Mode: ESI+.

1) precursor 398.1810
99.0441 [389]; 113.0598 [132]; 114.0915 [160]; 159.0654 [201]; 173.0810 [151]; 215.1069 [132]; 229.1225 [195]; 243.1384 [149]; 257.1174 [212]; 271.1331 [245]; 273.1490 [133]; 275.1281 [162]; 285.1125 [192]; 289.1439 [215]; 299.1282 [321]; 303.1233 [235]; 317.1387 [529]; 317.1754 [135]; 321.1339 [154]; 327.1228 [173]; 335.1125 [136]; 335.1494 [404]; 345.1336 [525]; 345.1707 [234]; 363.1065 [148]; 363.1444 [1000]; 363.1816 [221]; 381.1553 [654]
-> Assigned ions: 381.1553 C19H25O8+, 363.1444 C19H23O7+, 345.1336 C19H21O6+, 317.1387 C18H21O5+. The ion is C19H28NO8+. Observed at 5.0 min.

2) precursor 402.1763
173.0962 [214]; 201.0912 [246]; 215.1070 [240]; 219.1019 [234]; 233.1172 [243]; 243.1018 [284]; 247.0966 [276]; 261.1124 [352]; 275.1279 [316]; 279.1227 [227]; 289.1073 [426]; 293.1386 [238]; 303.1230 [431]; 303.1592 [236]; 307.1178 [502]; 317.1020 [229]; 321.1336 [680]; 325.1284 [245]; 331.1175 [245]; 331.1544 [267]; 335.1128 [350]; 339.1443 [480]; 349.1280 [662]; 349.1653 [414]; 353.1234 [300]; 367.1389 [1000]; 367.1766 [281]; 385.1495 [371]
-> Ion C18H28NO9+, likely [M+NH4]+ of C18H24O9; structure open. Observed at 5.0 min.

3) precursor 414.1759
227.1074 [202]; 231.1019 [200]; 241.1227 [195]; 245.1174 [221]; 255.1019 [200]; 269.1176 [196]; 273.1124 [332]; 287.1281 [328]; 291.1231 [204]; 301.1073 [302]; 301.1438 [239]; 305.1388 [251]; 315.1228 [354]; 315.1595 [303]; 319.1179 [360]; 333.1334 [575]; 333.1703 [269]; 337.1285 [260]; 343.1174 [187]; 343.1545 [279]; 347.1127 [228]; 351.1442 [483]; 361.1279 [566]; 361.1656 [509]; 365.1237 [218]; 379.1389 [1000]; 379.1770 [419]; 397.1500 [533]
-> Peaks explained: 379.1389 C19H23O8+, 333.1334 C18H21O6+. Ion C19H28NO9+, likely [M+NH4]+ of C19H24O9; structure open. Observed at 5.0 min.

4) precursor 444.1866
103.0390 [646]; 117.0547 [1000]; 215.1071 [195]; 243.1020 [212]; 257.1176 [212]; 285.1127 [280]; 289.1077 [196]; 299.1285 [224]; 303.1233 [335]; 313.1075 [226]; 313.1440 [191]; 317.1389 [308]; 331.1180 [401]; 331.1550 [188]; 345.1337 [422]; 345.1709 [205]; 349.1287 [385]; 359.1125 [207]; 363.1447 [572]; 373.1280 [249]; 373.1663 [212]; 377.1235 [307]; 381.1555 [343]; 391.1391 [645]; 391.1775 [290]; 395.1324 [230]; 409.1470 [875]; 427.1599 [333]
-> Peaks explained: 391.1391 C20H23O8+, 117.0547 C5H9O3+, 103.0390 C4H7O3+. Ion C20H30NO10+, likely [M+NH4]+ of C20H26O10; structure open. Observed at 5.0 min.

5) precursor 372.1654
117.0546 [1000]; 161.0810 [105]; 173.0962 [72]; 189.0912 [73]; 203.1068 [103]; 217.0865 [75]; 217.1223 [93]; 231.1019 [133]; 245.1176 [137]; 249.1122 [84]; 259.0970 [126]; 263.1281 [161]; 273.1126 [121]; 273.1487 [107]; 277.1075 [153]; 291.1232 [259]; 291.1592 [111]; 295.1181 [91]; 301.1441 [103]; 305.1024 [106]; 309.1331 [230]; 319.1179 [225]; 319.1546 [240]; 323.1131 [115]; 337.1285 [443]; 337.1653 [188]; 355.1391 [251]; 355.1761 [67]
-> Fragment formulas: 355.1391 C17H23O8+, 337.1285 C17H21O7+, 291.1232 C16H19O5+, 117.0546 C5H9O3+. Ion C17H26NO8+, likely [M+NH4]+ of C17H22O8; structure open. Observed at 5.0 min.

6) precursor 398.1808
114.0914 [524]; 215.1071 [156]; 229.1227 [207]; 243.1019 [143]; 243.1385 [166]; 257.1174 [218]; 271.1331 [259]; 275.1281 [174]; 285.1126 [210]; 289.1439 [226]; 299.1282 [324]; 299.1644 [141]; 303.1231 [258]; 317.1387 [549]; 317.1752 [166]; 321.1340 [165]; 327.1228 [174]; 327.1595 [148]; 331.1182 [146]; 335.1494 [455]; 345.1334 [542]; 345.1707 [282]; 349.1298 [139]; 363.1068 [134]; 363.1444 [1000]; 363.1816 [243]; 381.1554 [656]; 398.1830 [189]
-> Main product ions: 381.1554 C19H25O8+, 363.1444 C19H23O7+, 345.1334 C19H21O6+, 335.1494 C18H23O6+, 317.1387 C18H21O5+, 299.1282 C18H19O4+. The ion is C19H28NO8+. Observed at 5.0 min.

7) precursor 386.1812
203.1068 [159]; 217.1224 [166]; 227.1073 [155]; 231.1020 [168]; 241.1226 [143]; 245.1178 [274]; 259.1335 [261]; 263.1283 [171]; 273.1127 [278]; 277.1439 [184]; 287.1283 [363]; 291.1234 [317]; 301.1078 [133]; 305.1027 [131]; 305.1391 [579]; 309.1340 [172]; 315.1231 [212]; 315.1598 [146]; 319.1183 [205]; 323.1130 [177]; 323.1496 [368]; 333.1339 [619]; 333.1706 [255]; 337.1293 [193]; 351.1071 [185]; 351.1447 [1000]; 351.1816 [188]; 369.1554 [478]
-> Ion C18H28NO8+, likely [M+NH4]+ of C18H24O8; structure open. Observed at 5.1 min.

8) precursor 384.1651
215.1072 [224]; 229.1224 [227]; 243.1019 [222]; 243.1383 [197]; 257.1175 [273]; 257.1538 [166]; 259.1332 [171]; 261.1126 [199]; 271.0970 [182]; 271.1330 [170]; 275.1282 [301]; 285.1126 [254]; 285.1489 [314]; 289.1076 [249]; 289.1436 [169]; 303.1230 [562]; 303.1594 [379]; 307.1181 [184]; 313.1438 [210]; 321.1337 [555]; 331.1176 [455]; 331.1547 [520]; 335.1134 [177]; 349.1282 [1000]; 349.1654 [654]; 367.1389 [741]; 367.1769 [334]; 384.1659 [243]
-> Peaks explained: 367.1389 C18H23O8+, 349.1282 C18H21O7+, 331.1176 C18H19O6+, 321.1337 C17H21O6+, 303.1230 C17H19O5+, 275.1282 C16H19O4+. Ion C18H26NO8+, likely [M+NH4]+ of C18H22O8; structure open. Observed at 5.1 min.

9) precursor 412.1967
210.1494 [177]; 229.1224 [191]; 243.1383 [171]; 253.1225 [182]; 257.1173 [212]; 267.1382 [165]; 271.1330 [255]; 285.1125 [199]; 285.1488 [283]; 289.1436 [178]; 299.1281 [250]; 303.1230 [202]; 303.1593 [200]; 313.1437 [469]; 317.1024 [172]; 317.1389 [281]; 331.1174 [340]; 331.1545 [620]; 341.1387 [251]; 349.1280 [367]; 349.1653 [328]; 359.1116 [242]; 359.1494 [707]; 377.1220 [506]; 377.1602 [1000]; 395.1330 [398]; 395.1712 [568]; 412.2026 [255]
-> Assigned ions: 395.1712 C20H27O8+, 377.1602 C20H25O7+, 359.1494 C20H23O6+, 349.1280 C18H21O7+, 331.1545 C19H23O5+, 313.1437 C19H21O4+. Ion C20H30NO8+, likely [M+NH4]+ of C20H26O8; structure open. Observed at 5.1 min.

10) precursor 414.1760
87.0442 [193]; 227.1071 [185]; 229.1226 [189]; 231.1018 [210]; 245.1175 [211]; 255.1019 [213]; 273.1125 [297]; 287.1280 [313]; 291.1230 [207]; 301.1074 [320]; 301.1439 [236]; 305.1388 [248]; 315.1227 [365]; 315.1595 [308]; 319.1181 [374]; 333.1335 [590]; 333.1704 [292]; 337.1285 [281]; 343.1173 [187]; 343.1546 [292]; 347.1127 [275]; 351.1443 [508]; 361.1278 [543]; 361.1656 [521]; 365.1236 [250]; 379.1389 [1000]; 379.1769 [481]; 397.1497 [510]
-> Fragment formulas: 397.1497 C19H25O9+, 379.1389 C19H23O8+, 361.1278 C19H21O7+, 333.1335 C18H21O6+. Ion C19H28NO9+, likely [M+NH4]+ of C19H24O9; structure open. Observed at 5.1 min.

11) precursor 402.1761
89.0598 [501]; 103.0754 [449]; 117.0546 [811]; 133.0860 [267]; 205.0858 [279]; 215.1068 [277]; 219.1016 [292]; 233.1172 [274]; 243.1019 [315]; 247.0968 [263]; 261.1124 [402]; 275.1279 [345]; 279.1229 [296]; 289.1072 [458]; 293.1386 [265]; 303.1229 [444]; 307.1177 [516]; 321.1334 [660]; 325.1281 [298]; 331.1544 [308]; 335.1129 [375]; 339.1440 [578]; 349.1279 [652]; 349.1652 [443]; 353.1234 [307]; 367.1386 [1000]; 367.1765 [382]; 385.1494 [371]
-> Peaks explained: 367.1386 C18H23O8+, 349.1279 C18H21O7+, 339.1440 C17H23O7+, 321.1334 C17H21O6+, 307.1177 C16H19O6+, 117.0546 C5H9O3+. Ion C18H28NO9+, likely [M+NH4]+ of C18H24O9; structure open. Observed at 5.1 min.

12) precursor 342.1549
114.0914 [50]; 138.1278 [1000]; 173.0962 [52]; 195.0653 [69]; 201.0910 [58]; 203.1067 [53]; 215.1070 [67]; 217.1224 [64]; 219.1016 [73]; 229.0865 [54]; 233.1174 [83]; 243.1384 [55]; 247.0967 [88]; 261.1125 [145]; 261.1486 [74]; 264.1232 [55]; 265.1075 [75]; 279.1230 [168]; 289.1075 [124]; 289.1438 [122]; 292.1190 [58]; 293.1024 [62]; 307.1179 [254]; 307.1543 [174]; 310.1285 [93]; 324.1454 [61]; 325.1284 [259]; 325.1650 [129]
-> Main product ions: 325.1284 C16H21O7+, 310.1285 C15H20NO6+, 307.1179 C16H19O6+, 289.1075 C16H17O5+, 279.1230 C15H19O5+, 261.1125 C15H17O4+. The ion is C16H24NO7+. Observed at 5.1 min.

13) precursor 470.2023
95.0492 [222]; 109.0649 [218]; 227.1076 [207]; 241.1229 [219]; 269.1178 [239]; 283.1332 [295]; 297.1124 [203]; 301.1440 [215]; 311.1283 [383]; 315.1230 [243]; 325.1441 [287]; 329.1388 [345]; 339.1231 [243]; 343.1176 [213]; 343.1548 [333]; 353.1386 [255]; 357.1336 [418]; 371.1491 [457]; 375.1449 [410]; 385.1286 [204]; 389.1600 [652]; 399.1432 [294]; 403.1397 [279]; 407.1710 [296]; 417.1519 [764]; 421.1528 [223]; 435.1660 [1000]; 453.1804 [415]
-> Peaks explained: 435.1660 C22H27O9+, 389.1600 C21H25O7+, 371.1491 C21H23O6+. Ion C22H32NO10+, likely [M+NH4]+ of C22H28O10; structure open. Observed at 5.1 min.

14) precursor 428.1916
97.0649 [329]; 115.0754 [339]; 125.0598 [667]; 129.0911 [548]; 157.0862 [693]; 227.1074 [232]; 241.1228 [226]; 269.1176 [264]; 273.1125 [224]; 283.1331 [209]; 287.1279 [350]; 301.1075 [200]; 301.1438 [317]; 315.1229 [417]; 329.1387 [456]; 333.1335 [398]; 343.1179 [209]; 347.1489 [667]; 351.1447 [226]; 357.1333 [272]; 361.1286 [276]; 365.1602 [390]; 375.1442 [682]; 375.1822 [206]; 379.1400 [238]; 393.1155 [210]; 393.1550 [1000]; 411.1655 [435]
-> Main product ions: 393.1550 C20H25O8+, 375.1442 C20H23O7+, 347.1489 C19H23O6+, 157.0862 C8H13O3+. Ion C20H30NO9+, likely [M+NH4]+ of C20H26O9; structure open. Observed at 5.1 min.

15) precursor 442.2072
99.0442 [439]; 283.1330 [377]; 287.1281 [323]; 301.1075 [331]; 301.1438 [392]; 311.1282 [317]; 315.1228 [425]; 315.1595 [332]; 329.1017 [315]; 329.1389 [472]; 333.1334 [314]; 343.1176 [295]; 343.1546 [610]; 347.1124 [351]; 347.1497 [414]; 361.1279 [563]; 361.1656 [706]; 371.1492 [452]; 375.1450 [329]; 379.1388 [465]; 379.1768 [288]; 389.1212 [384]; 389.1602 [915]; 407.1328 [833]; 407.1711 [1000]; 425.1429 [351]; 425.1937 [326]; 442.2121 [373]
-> Peaks explained: 407.1711 C21H27O8+, 389.1602 C21H25O7+. Ion C21H32NO9+, likely [M+NH4]+ of C21H28O9; structure open. Observed at 5.2 min.

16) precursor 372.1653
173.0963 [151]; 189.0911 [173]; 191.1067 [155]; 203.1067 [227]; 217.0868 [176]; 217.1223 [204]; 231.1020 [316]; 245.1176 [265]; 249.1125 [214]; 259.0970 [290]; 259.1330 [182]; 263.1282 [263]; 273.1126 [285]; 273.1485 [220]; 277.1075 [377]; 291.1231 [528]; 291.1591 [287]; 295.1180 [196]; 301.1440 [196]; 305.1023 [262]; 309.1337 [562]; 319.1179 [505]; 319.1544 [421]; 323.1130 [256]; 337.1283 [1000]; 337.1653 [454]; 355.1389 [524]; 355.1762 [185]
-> Main product ions: 355.1389 C17H23O8+, 337.1283 C17H21O7+, 319.1179 C17H19O6+, 309.1337 C16H21O6+, 291.1231 C16H19O5+, 277.1075 C15H17O5+. Ion C17H26NO8+, likely [M+NH4]+ of C17H22O8; structure open. Observed at 5.2 min.

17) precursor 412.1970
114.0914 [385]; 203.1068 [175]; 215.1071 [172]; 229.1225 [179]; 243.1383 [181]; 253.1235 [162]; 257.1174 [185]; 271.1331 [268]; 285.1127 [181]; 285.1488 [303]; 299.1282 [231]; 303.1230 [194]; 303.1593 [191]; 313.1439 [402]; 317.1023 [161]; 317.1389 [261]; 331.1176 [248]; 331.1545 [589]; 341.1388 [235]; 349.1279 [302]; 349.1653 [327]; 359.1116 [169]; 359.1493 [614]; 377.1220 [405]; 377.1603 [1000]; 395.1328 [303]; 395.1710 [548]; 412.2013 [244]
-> Fragments: 377.1603 C20H25O7+, 359.1493 C20H23O6+, 331.1545 C19H23O5+. The ion is C20H30NO8+. Observed at 5.2 min.

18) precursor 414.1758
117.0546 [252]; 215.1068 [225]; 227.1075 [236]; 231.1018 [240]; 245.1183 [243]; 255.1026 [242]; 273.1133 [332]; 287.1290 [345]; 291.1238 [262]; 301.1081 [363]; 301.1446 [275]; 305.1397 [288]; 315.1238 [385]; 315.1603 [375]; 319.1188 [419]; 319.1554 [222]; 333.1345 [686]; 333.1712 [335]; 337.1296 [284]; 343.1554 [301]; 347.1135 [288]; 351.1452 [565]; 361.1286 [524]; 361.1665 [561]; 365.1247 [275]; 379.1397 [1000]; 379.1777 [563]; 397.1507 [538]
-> Main product ions: 397.1507 C19H25O9+, 379.1397 C19H23O8+, 361.1286 C19H21O7+, 351.1452 C18H23O7+, 333.1345 C18H21O6+, 319.1188 C17H19O6+. Ion C19H28NO9+, likely [M+NH4]+ of C19H24O9; structure open. Observed at 5.2 min.

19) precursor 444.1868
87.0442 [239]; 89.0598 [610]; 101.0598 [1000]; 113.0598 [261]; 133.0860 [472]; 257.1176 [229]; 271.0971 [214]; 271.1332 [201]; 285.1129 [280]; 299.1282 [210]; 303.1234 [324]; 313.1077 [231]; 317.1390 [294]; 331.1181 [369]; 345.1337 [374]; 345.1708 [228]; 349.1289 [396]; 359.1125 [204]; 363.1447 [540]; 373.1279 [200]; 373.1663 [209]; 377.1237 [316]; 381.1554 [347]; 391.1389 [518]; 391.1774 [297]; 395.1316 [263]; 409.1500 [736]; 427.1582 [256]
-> Ion C20H30NO10+, likely [M+NH4]+ of C20H26O10; structure open. Observed at 5.2 min.

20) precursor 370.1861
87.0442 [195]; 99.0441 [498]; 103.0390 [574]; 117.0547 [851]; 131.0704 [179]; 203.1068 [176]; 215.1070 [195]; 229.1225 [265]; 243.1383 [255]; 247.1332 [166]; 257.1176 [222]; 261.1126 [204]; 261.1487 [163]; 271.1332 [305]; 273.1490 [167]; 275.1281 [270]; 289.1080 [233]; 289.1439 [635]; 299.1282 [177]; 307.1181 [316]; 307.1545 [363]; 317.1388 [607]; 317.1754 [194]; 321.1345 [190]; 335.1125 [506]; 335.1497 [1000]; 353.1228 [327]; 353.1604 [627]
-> Assigned ions: 335.1497 C18H23O6+, 117.0547 C5H9O3+. Ion C18H28NO7+, likely [M+NH4]+ of C18H24O7; structure open. Observed at 5.2 min.

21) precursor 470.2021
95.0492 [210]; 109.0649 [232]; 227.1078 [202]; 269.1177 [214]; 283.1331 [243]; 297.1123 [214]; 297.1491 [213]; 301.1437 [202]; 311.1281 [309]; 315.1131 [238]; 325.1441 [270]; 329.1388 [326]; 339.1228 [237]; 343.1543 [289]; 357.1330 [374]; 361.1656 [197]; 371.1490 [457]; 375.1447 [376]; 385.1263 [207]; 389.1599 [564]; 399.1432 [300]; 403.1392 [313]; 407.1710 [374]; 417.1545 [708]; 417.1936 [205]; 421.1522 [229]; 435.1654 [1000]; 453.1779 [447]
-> Peaks explained: 435.1654 C22H27O9+, 417.1545 C22H25O8+, 389.1599 C21H25O7+, 375.1447 C20H23O7+, 371.1490 C21H23O6+, 357.1330 C20H21O6+. Ion C22H32NO10+, likely [M+NH4]+ of C22H28O10; structure open. Observed at 5.2 min.

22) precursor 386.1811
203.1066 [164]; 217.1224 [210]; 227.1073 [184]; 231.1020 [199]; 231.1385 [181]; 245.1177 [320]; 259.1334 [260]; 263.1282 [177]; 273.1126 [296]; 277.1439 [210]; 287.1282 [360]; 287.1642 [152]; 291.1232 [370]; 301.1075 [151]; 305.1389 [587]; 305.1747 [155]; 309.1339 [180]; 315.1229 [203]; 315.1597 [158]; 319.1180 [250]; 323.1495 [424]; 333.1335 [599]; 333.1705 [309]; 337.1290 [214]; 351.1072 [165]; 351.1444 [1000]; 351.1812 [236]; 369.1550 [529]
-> Main product ions: 351.1444 C18H23O7+, 333.1335 C18H21O6+. Ion C18H28NO8+, likely [M+NH4]+ of C18H24O8; structure open. Observed at 5.2 min.

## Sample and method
Source given for the study: environmental samples
Mass spectrometer: Q Exactive
Study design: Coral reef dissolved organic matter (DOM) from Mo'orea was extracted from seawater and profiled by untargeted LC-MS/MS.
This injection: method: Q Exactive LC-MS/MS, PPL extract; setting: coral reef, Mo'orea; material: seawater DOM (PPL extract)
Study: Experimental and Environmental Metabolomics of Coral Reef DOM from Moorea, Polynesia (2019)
